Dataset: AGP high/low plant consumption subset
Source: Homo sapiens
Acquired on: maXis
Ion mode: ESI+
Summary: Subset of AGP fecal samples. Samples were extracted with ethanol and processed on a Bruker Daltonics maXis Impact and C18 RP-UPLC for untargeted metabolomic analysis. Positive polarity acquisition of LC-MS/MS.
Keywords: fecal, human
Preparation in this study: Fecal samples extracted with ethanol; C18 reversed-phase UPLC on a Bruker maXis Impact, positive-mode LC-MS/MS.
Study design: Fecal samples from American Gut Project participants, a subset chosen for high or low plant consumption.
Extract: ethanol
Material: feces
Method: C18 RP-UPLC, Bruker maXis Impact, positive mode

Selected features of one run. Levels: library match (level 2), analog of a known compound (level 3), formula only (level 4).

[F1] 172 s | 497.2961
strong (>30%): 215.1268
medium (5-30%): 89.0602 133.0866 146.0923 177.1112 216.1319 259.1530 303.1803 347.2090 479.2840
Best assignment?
Likely formula C23H44O11 ([M+H]+, ion C23H45O11+). Estimated probability 0.91.
Fragment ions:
- 479.2840 = C23H43O10+ (loss of H2O)
- 303.1803 = C15H27O6+
- 259.1530 = C13H23O5+
- 215.1268 = C11H19O4+
- 177.1112 = C8H17O4+
- 89.0602 = C4H9O2+
Ranked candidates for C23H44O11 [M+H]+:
- O=C(O)CCCCCCCC(=O)OCCOCCOCCOCCOCCOCCOCCO (in silico) 17%
- other 83%

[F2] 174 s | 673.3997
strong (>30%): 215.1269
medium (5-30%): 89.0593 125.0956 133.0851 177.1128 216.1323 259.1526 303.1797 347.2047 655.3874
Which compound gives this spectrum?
Likely formula C31H60O15 ([M+H]+, ion C31H61O15+). Estimated probability 0.93.
Fragment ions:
- 655.3874 = C31H59O14+ (loss of H2O)
- 347.2047 = C17H31O7+
- 303.1797 = C15H27O6+
- 259.1526 = C13H23O5+
- 215.1269 = C11H19O4+
- 133.0851 = C6H13O3+
- 125.0956 = C8H13O+
- 89.0593 = C4H9O2+
Ranked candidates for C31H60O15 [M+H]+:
- O=C(O)CCCCCCCC(=O)OCCOCCOCCOCCOCCOCCOCCOCCOCCOCCOCCO (in silico) 18%
- other 82%

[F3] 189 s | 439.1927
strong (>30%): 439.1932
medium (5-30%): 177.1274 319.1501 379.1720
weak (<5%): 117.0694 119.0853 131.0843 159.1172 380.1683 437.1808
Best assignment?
Likely formula C20H32O9 ([M+Na]+, ion C20H32NaO9+). Estimated probability 0.94.
Fragment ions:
- 439.1932 = precursor
- 379.1720 = C18H28NaO7+ (loss of C2H4O2)
- 319.1501 = C16H24NaO5+
- 177.1274 = C12H17O+
- 159.1172 = C12H15+
- 131.0843 = C10H11+
- 119.0853 = C9H11+
- 117.0694 = C9H9+
Ranked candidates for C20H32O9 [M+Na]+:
- CCCCC(OC(C)=O)C(OC(C)=O)C(OC(C)=O)C(CCCC=O)OC(C)=O 8%
- CC(=O)OC(C)CC(CC(CC1CC(OC(C)=O)CCO1)OC(C)=O)OC(C)=O 7%
- other 85%

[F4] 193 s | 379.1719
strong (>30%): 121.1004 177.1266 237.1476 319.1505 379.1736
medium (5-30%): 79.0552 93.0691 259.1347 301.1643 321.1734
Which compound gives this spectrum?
Likely formula C18H28O7 ([M+Na]+, ion C18H28NaO7+). Likely class: Carboxylic acids and derivatives. Estimated probability 0.96.
Fragment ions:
- 379.1736 = precursor
- 319.1505 = C16H24NaO5+ (loss of C2H4O2)
- 301.1643 = C15H25O6+ (loss of C3H3NaO)
- 237.1476 = C14H21O3+
- 177.1266 = C12H17O+
- 121.1004 = C9H13+
- 93.0691 = C7H9+

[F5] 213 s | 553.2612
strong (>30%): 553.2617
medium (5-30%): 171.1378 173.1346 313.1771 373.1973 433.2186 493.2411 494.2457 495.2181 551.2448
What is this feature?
Likely formula C26H42O11 ([M+Na]+, ion C26H42NaO11+). Estimated probability 0.92.
Fragment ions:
- 553.2617 = precursor
- 495.2181 = C23H36NaO10+ (loss of C3H6O)
- 373.1973 = C20H30NaO5+
- 313.1771 = C18H26NaO3+
- 171.1378 = C10H19O2+

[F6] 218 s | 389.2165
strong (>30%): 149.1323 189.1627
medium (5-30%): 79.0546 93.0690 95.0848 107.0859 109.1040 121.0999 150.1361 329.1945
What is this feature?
Likely formula C19H32O8 ([M+H]+, ion C19H33O8+). Likely class: Carboxylic acids and derivatives. Estimated probability 0.96.
Fragment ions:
- 329.1945 = C17H29O6+ (loss of C2H4O2)
- 189.1627 = C14H21+
- 149.1323 = C11H17+
- 121.0999 = C9H13+
- 107.0859 = C8H11+
- 95.0848 = C7H11+
- 93.0690 = C7H9+
- 79.0546 = C6H7+

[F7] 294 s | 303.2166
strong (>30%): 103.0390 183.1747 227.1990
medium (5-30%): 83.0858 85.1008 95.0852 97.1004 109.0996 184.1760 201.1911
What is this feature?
Likely formula C16H30O5 ([M+H]+, ion C16H31O5+). Likely class: Fatty Acyls. Estimated probability 0.97.
Fragment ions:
- 227.1990 = C14H27O2+ (loss of C2H4O3)
- 183.1747 = C12H23O+
- 103.0390 = C4H7O3+
- 97.1004 = C7H13+
- 95.0852 = C7H11+
- 85.1008 = C6H13+
- 83.0858 = C6H11+
Ranked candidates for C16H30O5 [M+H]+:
- 2-(2-dodecanoyloxyethoxy)acetic acid, CCCCCCCCCCCC(=O)OCCOCC(=O)O 18%
- other 82%

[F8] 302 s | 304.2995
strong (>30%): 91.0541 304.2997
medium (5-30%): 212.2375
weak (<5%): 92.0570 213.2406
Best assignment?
Benzododecinium, CCCCCCCCCCCC[N+](C)(C)Cc1ccccc1 or a close isomer (C21H38N, [M]+). Likely class: Benzene and substituted derivatives. Estimated probability 0.97.
Fragment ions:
- 304.2997 = precursor
- 212.2375 = C14H30N+ (loss of C7H8)
- 91.0541 = C7H7+
Ranked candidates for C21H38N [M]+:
- Benzododecinium, CCCCCCCCCCCC[N+](C)(C)Cc1ccccc1 97%
- other 3%

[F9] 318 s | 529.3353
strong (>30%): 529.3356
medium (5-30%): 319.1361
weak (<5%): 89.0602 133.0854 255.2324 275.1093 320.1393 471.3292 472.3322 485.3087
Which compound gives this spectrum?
Likely formula C26H50O9 ([M+Na]+, ion C26H50NaO9+). Estimated probability 0.99.
Fragment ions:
- 529.3356 = precursor
- 275.1093 = C10H20NaO7+
- 255.2324 = C16H31O2+
- 133.0854 = C6H13O3+
- 89.0602 = C4H9O2+
Ranked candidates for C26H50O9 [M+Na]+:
- CCCCCCCCCCCCCC(=O)OCCOCCOCCOCCOCCOCC(=O)O (in silico) 21%
- other 79%

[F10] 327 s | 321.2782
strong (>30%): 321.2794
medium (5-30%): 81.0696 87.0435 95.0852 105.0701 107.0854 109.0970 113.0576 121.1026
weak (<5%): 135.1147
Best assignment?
Composition C21H37O2+; not identified further. Estimated probability 0.99.
Fragment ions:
- 321.2794 = precursor
- 107.0854 = C8H11+
- 105.0701 = C8H9+
- 95.0852 = C7H11+
- 87.0435 = C4H7O2+
- 81.0696 = C6H9+

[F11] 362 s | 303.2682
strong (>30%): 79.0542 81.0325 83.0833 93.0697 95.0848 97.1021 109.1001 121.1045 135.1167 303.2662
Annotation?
Composition C21H35O+; not identified further. Estimated probability 0.99.
Fragment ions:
- 303.2662 = precursor
- 135.1167 = C10H15+
- 109.1001 = C8H13+
- 95.0848 = C7H11+
- 93.0697 = C7H9+
- 81.0325 = C5H5O+
- 79.0542 = C6H7+

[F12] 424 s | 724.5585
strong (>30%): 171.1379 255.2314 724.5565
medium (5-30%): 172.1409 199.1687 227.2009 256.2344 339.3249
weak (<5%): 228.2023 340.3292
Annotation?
Likely formula C38H74O11 ([M+NH4]+, ion C38H78NO11+). Likely class: Glycerolipids. Estimated probability 0.97.
Fragment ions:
- 724.5565 = precursor
- 339.3249 = C22H43O2+
- 255.2314 = C16H31O2+
- 227.2009 = C14H27O2+
- 199.1687 = C12H23O2+
- 171.1379 = C10H19O2+
Ranked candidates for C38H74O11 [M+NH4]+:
- CCCCCCCCCCCCCC(=O)OCCOCCOCCOCCOCCOCCOCCOCCOC(=O)CCCCCCC (in silico) 18%
- CCCCCCCCCCCC(=O)OCCOCCOCCOCCOCCOCCOCCOCCOC(=O)CCCCCCCCC 4%
- other 78%

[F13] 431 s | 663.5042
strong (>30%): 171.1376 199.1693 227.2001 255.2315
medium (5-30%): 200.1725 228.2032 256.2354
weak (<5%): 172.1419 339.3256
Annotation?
Composition C36H71O10+; not identified further. Another ion of the same compound would help confirm this. Estimated probability 0.96.
Fragment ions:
- 255.2315 = C16H31O2+
- 227.2001 = C14H27O2+
- 199.1693 = C12H23O2+
- 171.1376 = C10H19O2+

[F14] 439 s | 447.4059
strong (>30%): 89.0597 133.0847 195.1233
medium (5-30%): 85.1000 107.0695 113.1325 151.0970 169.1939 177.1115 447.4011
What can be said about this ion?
Likely formula C26H54O5 ([M+H]+, ion C26H55O5+). Estimated probability 0.94.
Fragment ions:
- 447.4011 = precursor
- 169.1939 = C12H25+
- 151.0970 = C6H15O4+
- 113.1325 = C8H17+
- 107.0695 = C4H11O3+
- 85.1000 = C6H13+
Ranked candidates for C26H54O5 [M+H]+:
- 2-[2-[2-(2-octadecoxyethoxy)ethoxy]ethoxy]ethanol, CCCCCCCCCCCCCCCCCCOCCOCCOCCOCCO 49%
- other 51%

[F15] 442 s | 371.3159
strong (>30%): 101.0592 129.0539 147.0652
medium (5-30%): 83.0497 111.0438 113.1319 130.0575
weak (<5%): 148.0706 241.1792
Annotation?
Level 3: C22H42O4 | [M+H]+ | Di(2-ethylhexyl) adipate or isomer | CCCCC(CC)COC(=O)CCCCC(=O)OCC(CC)CCCC.
Fragment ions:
- 241.1792 = C14H25O3+
- 147.0652 = C6H11O4+
- 129.0539 = C6H9O3+
- 111.0438 = C6H7O2+
- 101.0592 = C5H9O2+

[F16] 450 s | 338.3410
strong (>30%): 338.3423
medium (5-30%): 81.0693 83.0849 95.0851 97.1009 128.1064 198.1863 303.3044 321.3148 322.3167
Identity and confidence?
Composition C22H44NO+; not identified further. Likely class: Fatty Acyls. Estimated probability 1.00.
Fragment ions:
- 338.3423 = precursor
- 321.3148 = C22H41O+ (loss of NH3)
- 303.3044 = C22H39+ (loss of H2O + NH3)
- 128.1064 = C7H14NO+
- 97.1009 = C7H13+
- 95.0851 = C7H11+
- 83.0849 = C6H11+
- 81.0693 = C6H9+

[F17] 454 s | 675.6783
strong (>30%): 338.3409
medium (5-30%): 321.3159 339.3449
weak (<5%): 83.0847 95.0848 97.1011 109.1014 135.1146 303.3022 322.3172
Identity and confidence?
Composition C44H87N2O2+; not identified further. Likely class: Fatty Acyls. Estimated probability 0.99.
Fragment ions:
- 338.3409 = C22H44NO+
- 321.3159 = C22H41O+
- 97.1011 = C7H13+
- 83.0847 = C6H11+

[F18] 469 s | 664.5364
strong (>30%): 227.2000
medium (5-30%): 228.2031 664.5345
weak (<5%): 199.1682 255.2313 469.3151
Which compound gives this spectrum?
Likely formula C36H70O9 ([M+NH4]+, ion C36H74NO9+). Estimated probability 0.93.
Fragment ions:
- 664.5345 = precursor
- 255.2313 = C16H31O2+
- 227.2000 = C14H27O2+
- 199.1682 = C12H23O2+
Ranked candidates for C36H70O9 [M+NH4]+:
- CCCCCCCCCCCC(=O)OCCOCCOCCOCCOCCOCCOC(=O)CCCCCCCCCCC 30%
- other 70%

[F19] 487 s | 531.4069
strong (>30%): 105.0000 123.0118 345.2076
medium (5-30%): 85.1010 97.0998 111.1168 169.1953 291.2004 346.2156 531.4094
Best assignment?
Level 2: C30H58O5S | [M+H]+ | C(CCCCCCC)CCCCOC(=O)CCSCCC(=O)OCCCCCCC(O)CCCCC Chain, branch and double-bond positions are not determined. Belongs to Carboxylic acids and derivatives.
Fragment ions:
- 531.4094 = precursor
- 345.2076 = C18H33O4S+
- 169.1953 = C12H25+
- 111.1168 = C8H15+
- 105.0000 = C3H5O2S+
- 85.1010 = C6H13+

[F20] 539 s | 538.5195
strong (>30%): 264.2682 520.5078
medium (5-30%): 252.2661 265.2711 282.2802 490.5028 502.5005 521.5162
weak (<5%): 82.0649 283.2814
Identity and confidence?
Lipid: Cer 18:1;O2/16:0 (C34H67NO3, [M+H]+).
Fragment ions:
- 520.5078 = C34H66NO2+ (loss of H2O)
- 264.2682 = C18H34N+
- 82.0649 = C5H8N+

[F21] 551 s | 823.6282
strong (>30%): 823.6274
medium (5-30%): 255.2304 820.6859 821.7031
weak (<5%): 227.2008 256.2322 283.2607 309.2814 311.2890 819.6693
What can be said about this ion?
No confident match or formula.

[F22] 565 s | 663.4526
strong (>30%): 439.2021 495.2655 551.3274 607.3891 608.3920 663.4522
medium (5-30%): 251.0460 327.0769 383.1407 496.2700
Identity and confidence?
Tris(2,4-di-tert-butylphenyl)phosphate, C42H63O4P, [M+H]+, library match (level 2). SMILES C(C)(C)(C)c1cc(C(C)(C)C)ccc1OP(=O)(Oc1ccc(C(C)(C)C)cc1C(C)(C)C)Oc1ccc(C(C)(C)C)cc1C(C)(C)C. Compound class: Organic acids and derivatives / Organic phosphoric acids and derivatives.
Fragment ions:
- 663.4522 = precursor
- 607.3891 = C38H56O4P+ (loss of C4H8)
- 551.3274 = C34H48O4P+
- 495.2655 = C30H40O4P+
- 439.2021 = C26H32O4P+
- 383.1407 = C22H24O4P+
- 327.0769 = C18H16O4P+
